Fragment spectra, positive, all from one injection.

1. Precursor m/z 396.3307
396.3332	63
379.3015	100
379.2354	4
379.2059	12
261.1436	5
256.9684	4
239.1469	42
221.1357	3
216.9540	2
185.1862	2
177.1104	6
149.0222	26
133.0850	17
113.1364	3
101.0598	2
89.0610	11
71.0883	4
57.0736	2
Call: No confident match or formula. Elutes at 1.2 min.

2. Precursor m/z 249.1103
249.1113	22	C14H17O4+ precursor
231.1074	3
231.0961	3
151.0831	3
151.0717	3
133.0645	100	C9H9O+
107.0861	4
105.0706	18	C8H9+
103.0568	3
99.0456	4
91.0544	2
79.0540	6	C6H7+
77.0407	5
69.0364	5
Call: Ion formula C14H17O4+; adduct and structure open. Elutes at 1.4 min.

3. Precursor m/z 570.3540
570.3536	100	C30H53NO7P+ precursor
552.3472	9	C30H51NO6P+
552.3264	1
497.1634	3
497.1435	7
475.0572	2
441.0969	2
441.0790	4
387.2943	1
371.2297	8
341.1717	2	C14H30O7P+
329.0911	2
227.2049	2
217.0229	2
195.0368	2
184.0739	22	C5H15NO4P+
104.1066	3	C5H14NO+
86.0967	2	C5H12N+
Call: Fragments are those of a lysophosphatidylcholine. Mass fits LPC 22:5, C30H52NO7P, as [M+H]+. Elutes at 1.5 min.

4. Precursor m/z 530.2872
530.2840	100	C26H45NO8P+ precursor
389.2666	96	C24H37O4+
330.2671	9
203.1728	5
196.0546	5
195.0303	5
171.1200	5
147.1187	3
119.0849	5	C9H11+
103.0402	9
Call: Ion formula C26H45NO8P+; adduct and structure open. Elutes at 1.5 min.

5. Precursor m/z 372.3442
372.3457	87	C22H46NO3+ precursor
355.1924	5
355.1082	4
283.2632	100	C18H35O2+
159.1166	16	C12H15+
144.0921	2
133.0640	8
Call: Ion formula C22H46NO3+; adduct and structure open. Elutes at 1.7 min.
Possible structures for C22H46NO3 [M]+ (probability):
  2-hexadecanoyloxyethyl-(2-hydroxyethyl)-dimethylazanium, CCCCCCCCCCCCCCCC(=O)OCC[N+](C)(C)CCO 0.30
  not listed 0.70

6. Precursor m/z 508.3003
508.3011	35	C24H47NO8P+ precursor
491.2303	7
435.1698	12
367.2833	100	C22H39O4+
229.0021	6
Call: Ion formula C24H47NO8P+; adduct and structure open. Elutes at 1.9 min.

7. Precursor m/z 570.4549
570.4531	100	C29H64NO9+ precursor
568.6246	2
553.4280	14	C29H61O9+
512.3566	7
371.2260	75	C16H35O9+
327.2001	4	C14H31O8+
283.1744	3	C12H27O7+
265.1635	2
221.1373	4	C10H21O5+
177.1112	15	C8H17O4+
133.0856	23	C6H13O3+
89.0606	12	C4H9O2+
Call: Likely formula C29H60O9 ([M+NH4]+, ion C29H64NO9+). Elutes at 2.0 min.
Possible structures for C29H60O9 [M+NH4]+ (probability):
  CCCCCCCCCCCC(C)OCCOCCOCCOCCOCCOCCOCCOCCO 0.23
  CCCCCCCCCCCCCOCCOCCOCCOCCOCCOCCOCCOCCO 0.06
  CCCCCCC(CCCCCC)OCCOCCOCCOCCOCCOCCOCCOCCO (in silico) 0.03
  not listed 0.68

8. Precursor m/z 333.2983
333.2953	32
316.2584	39
275.0042	6
273.0471	14
256.2455	7
237.0795	10
231.0919	10
195.0355	12
151.0962	100	C6H15O4+
150.0590	5
149.0579	11
139.0503	5
133.0858	23
116.0711	5
109.1034	15
107.0705	11	C4H11O3+
95.0834	8
89.0602	44
Call: Likely formula C19H40O4 ([M+H]+, ion C19H41O4+). Elutes at 2.3 min.
Possible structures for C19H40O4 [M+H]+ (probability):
  2-[2-(2-tridecoxyethoxy)ethoxy]ethanol, CCCCCCCCCCCCCOCCOCCOCCO 0.39
  1-[2-[2-(2-pentoxyethoxy)ethoxy]ethoxy]octane, CCCCCCCCOCCOCCOCCOCCCCC 0.05
  2-[2-(2-tridecan-6-yloxyethoxy)ethoxy]ethanol, CCCCCCCC(CCCCC)OCCOCCOCCO 0.05
  2-[2-(2-tridecan-5-yloxyethoxy)ethoxy]ethanol, CCCCCCCCC(CCCC)OCCOCCOCCO 0.04
  not listed 0.47

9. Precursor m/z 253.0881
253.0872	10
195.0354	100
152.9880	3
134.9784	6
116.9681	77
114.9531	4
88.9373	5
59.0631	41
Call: Unassigned. Elutes at 3.3 min.

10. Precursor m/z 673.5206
673.5268	100	C37H74N2O6P+ precursor
655.4942	8	C37H70NO6P+•
549.2767	5
336.1285	21
335.1315	12
184.0740	42	C5H15NO4P+
59.0661	2
Call: Level 3: SM 32:2;O2 | C37H73N2O6P | [M+H]+. Only the total of carbons and double bonds is known. Elutes at 4.6 min.

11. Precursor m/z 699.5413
699.5363	100	C39H76N2O6P+ precursor
682.3513	7
681.5217	7
640.3402	3
640.3171	10
640.2941	2
622.3025	4
509.1832	1
184.0738	50	C5H15NO4P+
Call: Lipid: SM 34:3;O2 (C39H75N2O6P, [M+H]+). Elutes at 4.8 min.

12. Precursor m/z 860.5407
860.5403	26	C48H79NO10P+ precursor
843.5080	46
825.5314	4
825.4976	11
807.4880	9
800.2824	12
675.6207	11
671.5265	3
671.4996	6
643.2893	6
638.3346	3
621.3030	17	C32H48NO9P+•
387.2953	5
385.2718	95
361.2719	100	C23H37O3+
240.1501	3
238.0852	4
237.0807	6
Call: Ion formula probably C48H79NO10P+. Elutes at 4.8 min.

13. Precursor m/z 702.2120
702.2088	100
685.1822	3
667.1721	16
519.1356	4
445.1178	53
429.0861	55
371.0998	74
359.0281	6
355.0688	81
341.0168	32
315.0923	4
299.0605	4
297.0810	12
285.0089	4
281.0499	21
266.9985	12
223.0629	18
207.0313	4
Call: Not annotated. Elutes at 4.9 min.

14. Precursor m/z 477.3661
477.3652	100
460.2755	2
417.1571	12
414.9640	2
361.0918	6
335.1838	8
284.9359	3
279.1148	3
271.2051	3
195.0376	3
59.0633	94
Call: Not annotated. Elutes at 5.0 min.

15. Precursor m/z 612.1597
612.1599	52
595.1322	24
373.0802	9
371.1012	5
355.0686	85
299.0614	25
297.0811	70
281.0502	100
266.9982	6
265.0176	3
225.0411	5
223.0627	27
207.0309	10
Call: Unknown. Elutes at 5.4 min.

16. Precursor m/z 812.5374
812.5303	73
795.5107	8
754.5281	100
671.4972	7	C38H72O7P+
627.5223	39
626.5329	5	C37H72NO6+
626.5064	4
625.5145	9
623.4973	55
339.2906	2
184.0741	12	C5H15NO4P+
Call: The ion is best explained as C44H79NO10P+. Elutes at 5.5 min.

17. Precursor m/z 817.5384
817.5432	100	C48H73N4O7+ precursor
807.5703	1
806.5613	3
800.5179	2	C48H70N3O7+
759.5438	1
758.5673	1
744.4510	12
688.3923	8	C40H54N3O7+
676.5074	1
666.4740	1
632.3306	3	C36H46N3O7+
628.5352	5
235.1691	3	C15H23O2+
219.1738	47	C15H23O+
203.1446	1
184.0716	2	C7H10N3O3+
179.1066	10	C11H15O2+
163.1112	1
Call: Ion formula C48H73N4O7+; adduct and structure open. Elutes at 5.9 min.
Possible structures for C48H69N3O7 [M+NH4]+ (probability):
  CC(C)(C)c1cc(Cn2c(=O)n(Cc3cc(C(C)(C)C)c(O)c(C(C)(C)C)c3)c(=O)n(Cc3cc(C(C)(C)C)c(O)c(C(C)(C)CO)c3)c2=O)cc(C(C)(C)C)c1O (in silico) 0.08
  CC(C)(C)c1cc(Cn2c(=O)n(Cc3cc(C(C)(C)C)c(O)c(C(C)(C)C)c3)c(=O)n(Cc3cc(C(C)(C)C)c(O)c(C(C)(C)C)c3O)c2=O)cc(C(C)(C)C)c1O (in silico) 0.06
  not listed 0.86

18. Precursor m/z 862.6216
844.6057	54
804.5508	11	C42H78NO13+
802.5499	5
700.5618	4
682.5591	14	C40H76NO7+
677.5464	100
538.5159	6	C34H68NO3+
520.5047	47
502.4897	7
339.2893	4
264.2670	14	C18H34N+
Call: Likely formula C46H87NO13 ([M+H]+, ion C46H88NO13+). Class: Sphingolipids. Elutes at 5.9 min.

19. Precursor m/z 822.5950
822.5938	100	C47H85NO8P+ precursor
819.9690	1
819.9436	1
816.5963	1
764.6155	1
764.5528	18
637.5113	1
623.4902	2
185.0762	1
184.0726	18	C5H15NO4P+
Call: Level 4: C47H85NO8P+. Elutes at 6.1 min.

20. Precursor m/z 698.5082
698.5047	100	C39H73NO7P+ precursor
681.4664	18
680.4936	1
557.4899	19	C37H65O3+
549.4822	1
434.2644	3
413.3257	1
388.2589	26	C20H39NO4P+
337.2751	1	C21H37O3+
311.2569	55	C19H35O3+
309.2386	2
303.2695	1
290.2827	1	C20H36N+
237.2213	1	C16H29O+
135.1169	1	C10H15+
119.0860	4	C9H11+
Call: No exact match. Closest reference: PE O-34:3 ([M+H]+ 700.5276), shifted by -2.0157 (-H2). Likely C39H72NO7P, observed as [M+H]+. The scaffold is a hypothesis. Elutes at 6.2 min.

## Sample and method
Run type: pooled QC
Method: positive ion mode
Project: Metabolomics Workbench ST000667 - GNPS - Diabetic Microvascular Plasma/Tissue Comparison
